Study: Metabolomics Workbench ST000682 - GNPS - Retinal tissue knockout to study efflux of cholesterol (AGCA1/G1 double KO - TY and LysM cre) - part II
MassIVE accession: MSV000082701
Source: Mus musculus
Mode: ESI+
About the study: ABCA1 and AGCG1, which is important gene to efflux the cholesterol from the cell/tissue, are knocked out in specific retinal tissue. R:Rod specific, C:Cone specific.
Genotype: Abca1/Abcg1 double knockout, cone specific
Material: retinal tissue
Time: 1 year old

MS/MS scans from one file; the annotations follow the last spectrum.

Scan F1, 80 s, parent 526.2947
{131.086, 2}; {159.021, 9} = C6H8O3P+; {215.083, 9} = C10H16O3P+; {332.329, 6}; {354.277, 2}; {371.199, 100} = C19H32O5P+ (C8H13NO2 lost); {385.272, 64}; {405.169, 11}; {448.174, 3}; {465.226, 30} = C24H36NO6P+•; {508.286, 10}; {526.292, 96} = C27H45NO7P+ (precursor)
Scan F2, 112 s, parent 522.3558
{124.999, 9} = C2H6O4P+; {184.073, 100} = C5H15NO4P+; {258.113, 2}; {327.288, 10} = C20H39O3+ (C6H14NO4P lost); {433.274, 3}; {492.346, 22} = C25H51NO6P+ (CH2O lost); {510.357, 60}; {522.356, 8} = C26H53NO7P+ (precursor)
Scan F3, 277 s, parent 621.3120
{213.163, 1}; {215.143, 4} = C15H19O+; {223.052, 10} = C11H12O3P+; {241.062, 2}; {241.195, 2}; {243.174, 2}; {271.206, 9} = C19H27O+; {279.115, 12} = C15H20O3P+; {297.125, 2}; {335.177, 14}; {397.060, 4} = C17H19O7P2+; {417.159, 3} = C19H31O6P2+; {433.155, 4} = C19H31O7P2+ (C14H20 lost); {453.123, 18} = C21H27O7P2+ (C12H24 lost); {509.185, 57} = C25H35O7P2+ (C8H16 lost); {565.248, 41} = C29H43O7P2+ (C4H8 lost); {619.332, 2}; {621.311, 100} = C33H51O7P2+ (precursor)
Scan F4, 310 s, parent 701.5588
{184.073, 41} = C5H15NO4P+; {678.511, 10}; {683.549, 1}; {701.561, 100} = C39H78N2O6P+ (precursor)
Scan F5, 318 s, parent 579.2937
{149.023, 100} = C8H5O3+; {167.033, 7}; {279.161, 6} = C16H23O4+; {301.139, 20} = C16H22NaO4+; {391.284, 19}
Scan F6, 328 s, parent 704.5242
{184.073, 44} = C5H15NO4P+; {203.128, 2} = C10H19O4+; {252.268, 1}; {264.268, 10} = C18H34N+; {282.275, 1}; {313.269, 2}; {315.249, 1}; {427.377, 2} = C26H51O4+; {429.369, 2}; {464.446, 10} = C30H58NO2+; {482.455, 1}; {599.502, 14}; {704.523, 100} = C38H75NO8P+ (precursor)
Scan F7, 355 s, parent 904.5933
{184.075, 3}; {341.305, 6} = C21H41O3+; {627.535, 100} = C41H71O4+; {702.556, 2}; {856.586, 65}; {887.566, 22} = C47H84O13P+ (NH3 lost); {904.593, 18} = C47H87NO13P+ (precursor)
Scan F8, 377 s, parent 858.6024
{184.073, 16} = C5H15NO4P+; {647.503, 2}; {771.498, 2} = C45H72O8P+ (C5H13N lost); {784.590, 1}; {820.589, 9} = C47H83NO8P+ (C3H2 lost); {830.572, 10} = C48H81NO8P+ (C2H4 lost); {855.865, 1}; {858.601, 100} = C50H85NO8P+ (precursor)
Scan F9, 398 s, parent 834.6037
{86.097, 1} = C5H12N+; {125.000, 3} = C2H6O4P+; {184.073, 34} = C5H15NO4P+; {184.856, 3}; {184.965, 2}; {185.064, 3}; {185.168, 1}; {506.362, 1}; {524.372, 3}; {550.330, 2} = C30H49NO6P+; {568.339, 1}; {651.531, 1}; {831.943, 13}; {834.599, 100} = C48H85NO8P+ (precursor)
Scan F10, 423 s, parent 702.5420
{252.268, 1}; {264.269, 6} = C18H34N+; {266.284, 2}; {279.269, 2} = C19H35O+; {282.280, 2}; {313.275, 20} = C19H37O3+; {339.291, 52} = C21H39O3+; {364.263, 25}; {390.278, 12} = C20H41NO4P+; {436.282, 2}; {462.300, 4} = C23H45NO6P+; {534.527, 3} = C35H68NO2+ (C4H9O5P lost); {561.526, 21} = C37H69O3+ (C2H8NO4P lost); {684.532, 3} = C39H75NO6P+ (H2O lost); {700.305, 1}; {702.545, 100} = C39H77NO7P+ (precursor)
Scan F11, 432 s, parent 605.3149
{159.080, 2} = C11H11O+; {193.041, 2}; {213.164, 3} = C16H21+; {215.143, 6} = C15H19O+; {223.052, 10} = C11H12O3P+; {241.063, 3}; {243.174, 3} = C17H23O+; {271.206, 15} = C19H27O+; {279.115, 32} = C15H20O3P+; {297.125, 6}; {335.178, 29} = C19H28O3P+; {343.086, 5}; {353.188, 2}; {361.097, 3}; {399.149, 2}; {417.159, 2}; {437.127, 2}; {493.191, 6}; {549.254, 9}; {579.539, 8}; {603.391, 2}; {605.316, 100} = C33H51O6P2+ (precursor)
Scan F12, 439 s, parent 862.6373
{184.073, 24} = C5H15NO4P+; {628.537, 4}; {788.616, 41}; {813.623, 28}; {814.629, 1}; {862.630, 100} = C50H89NO8P+ (precursor)
Scan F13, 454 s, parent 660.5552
{203.179, 6} = C15H23+; {262.254, 6} = C18H32N+; {269.228, 10} = C20H29+; {279.158, 2}; {287.237, 17} = C20H31O+; {313.274, 32} = C19H37O3+; {337.275, 21} = C21H37O3+; {339.290, 85} = C21H39O3+; {361.275, 19} = C23H37O3+; {387.290, 5} = C25H39O3+; {391.287, 2}; {413.268, 5}; {574.553, 25} = C38H72NO2+ (C3H2O3 lost); {575.503, 39} = C37H67O4+ (C4H7NO lost); {610.543, 27} = C37H72NO5+ (C4H2 lost); {625.519, 14} = C41H69O4+ (H2O + NH3 lost); {643.529, 38} = C41H71O5+ (NH3 lost); {660.557, 100} = C41H74NO5+ (precursor)
Scan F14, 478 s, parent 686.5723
{227.180, 2}; {293.228, 7} = C22H29+; {311.239, 12} = C22H31O+; {341.307, 89} = C21H41O3+; {385.276, 16} = C25H37O3+; {391.285, 4} = C24H39O4+; {617.519, 17} = C42H67NO2+•; {651.538, 18} = C43H71O4+ (H2O + NH3 lost); {669.548, 23} = C43H73O5+ (NH3 lost); {686.574, 100} = C43H76NO5+ (precursor)
Scan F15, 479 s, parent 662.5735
{189.163, 2}; {203.179, 8} = C15H23+; {269.227, 13} = C20H29+; {287.237, 23} = C20H31O+; {341.305, 100} = C21H41O3+; {361.275, 26} = C23H37O3+; {576.571, 2}; {577.521, 4}; {618.518, 9}; {627.535, 19} = C41H71O4+ (H2O + NH3 lost); {645.546, 39} = C41H73O5+ (NH3 lost); {653.639, 3}; {662.571, 82} = C41H76NO5+ (precursor)
Scan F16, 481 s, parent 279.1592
{121.029, 10} = C7H5O2+ (C9H18O2 lost); {149.024, 100} = C8H5O3+ (C8H18O lost); {205.087, 18} = C12H13O3+ (C4H10O lost); {279.160, 14} = C16H23O4+ (precursor)
Scan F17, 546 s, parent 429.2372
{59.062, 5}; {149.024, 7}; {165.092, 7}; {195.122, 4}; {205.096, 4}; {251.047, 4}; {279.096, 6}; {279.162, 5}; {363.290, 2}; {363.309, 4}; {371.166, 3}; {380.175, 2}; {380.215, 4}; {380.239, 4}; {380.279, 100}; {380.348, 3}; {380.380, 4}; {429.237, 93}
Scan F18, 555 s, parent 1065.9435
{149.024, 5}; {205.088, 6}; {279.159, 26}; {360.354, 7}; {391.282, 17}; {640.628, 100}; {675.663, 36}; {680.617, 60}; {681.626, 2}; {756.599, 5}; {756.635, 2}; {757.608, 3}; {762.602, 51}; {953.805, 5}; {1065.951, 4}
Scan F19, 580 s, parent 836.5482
{184.072, 4}; {265.249, 2}; {337.210, 2}; {603.535, 100} = C39H71O4+; {603.640, 4}; {651.532, 60}; {836.539, 79} = C46H79NO10P+ (precursor)
Scan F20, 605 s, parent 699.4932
{120.966, 1}; {429.245, 1}; {429.311, 1}; {579.535, 21} = C35H72NaO4+ (C2HO4P lost); {601.519, 25} = C37H70NaO4+ (H3PO4 lost); {664.638, 1}; {697.268, 1}; {699.493, 100} = C37H73NaO8P+ (precursor)

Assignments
F1 (526.2947): lysophosphatidylethanolamine; LPE 22:6; C27H44NO7P; [M+H]+.
F2 (522.3558): The ion is C26H53NO7P+. Confidence 1.00.
F3 (621.3120): Ion C33H51O7P2+, likely [M+H]+ of C33H50O7P2; structure open.
Possible structures for C33H50O7P2 [M+H]+ (probability): CC(C)(C)c1ccc(OP2OCC3(CO2)COP(=O)(Oc2ccc(C(C)(C)C)cc2C(C)(C)C)OC3)c(C(C)(C)C)c1 0.30; CC(C)(C)c1ccc(OP2(=O)OCC3(CO2)COP(=O)(c2ccc(C(C)(C)C)cc2C(C)(C)C)OC3)c(C(C)(C)C)c1 (in silico) 0.04; other 0.66
F4 (701.5588): SM 34:2;O2, C39H77N2O6P, [M+H]+; sphingomyelin by its class-specific fragments.
F5 (579.2937): The ion is C32H44NaO8+.
Possible structures for C16H22O4 [2M+Na]+ (probability): Dibutyl phthalate, CCCCOC(=O)c1ccccc1C(=O)OCCCC 0.30; Diisobutyl phthalate, CC(C)COC(=O)c1ccccc1C(=O)OCC(C)C 0.26; Dibutyl terephthalate, CCCCOC(=O)c1ccc(C(=O)OCCCC)cc1 0.06; other 0.38
F6 (704.5242): Fragments are those of a phosphatidylcholine. Mass fits PC 30:1, C38H74NO8P, as [M+H]+. Sum composition; the individual chains are not resolved.
F7 (904.5933): The ion is C47H87NO13P+. Confidence 0.99.
F8 (858.6024): PC 42:8, C50H84NO8P, [M+H]+; phosphatidylcholine by its class-specific fragments.
F9 (834.6037): phosphatidylcholine; PC 40:6; C48H84NO8P; [M+H]+.
F10 (702.5420): Ion C39H77NO7P+, likely [M+H]+ of C39H76NO7P; structure open.
F11 (605.3149): Tentative: Bis (2,4-di-tert-butylphenyl) pentaerythritol diphosphite (C33H50O6P2, [M+H]+), CC(C)(C)c1ccc(OP2OCC3(CO2)COP(Oc2ccc(C(C)(C)C)cc2C(C)(C)C)OC3)c(C(C)(C)C)c1, or a close isomer.
F12 (862.6373): phosphatidylcholine; PC 42:6; C50H88NO8P; [M+H]+.
F13 (660.5552): The ion is C41H74NO5+.
F14 (686.5723): DG 18:0_22:6, C43H72O5, [M+NH4]+; diacylglycerol by its class-specific fragments.
F15 (662.5735): diacylglycerol; DG 18:0_20:4; C41H72O5; [M+NH4]+.
F16 (279.1592): Ion C16H23O4+, likely [M+H]+ of C16H22O4; structure open. Confidence 0.97.
Possible structures for C16H22O4 [M+H]+ (probability): Octyl hydrogen phthalate, CCCCCCCCOC(=O)c1ccccc1C(=O)O 0.49; Dibutyl phthalate, CCCCOC(=O)c1ccccc1C(=O)OCCCC 0.12; Diisobutyl phthalate, CC(C)COC(=O)c1ccccc1C(=O)OCC(C)C 0.03; other 0.36
F17 (429.2372): Unassigned.
F18 (1065.9435): No annotation.
F19 (836.5482): Lipid: PS 40:6 (C46H78NO10P, [M+H]+).
F20 (699.4932): Ion C37H73NaO8P+, likely [M+Na]+ of C37H73O8P; structure open. Confidence 0.99.
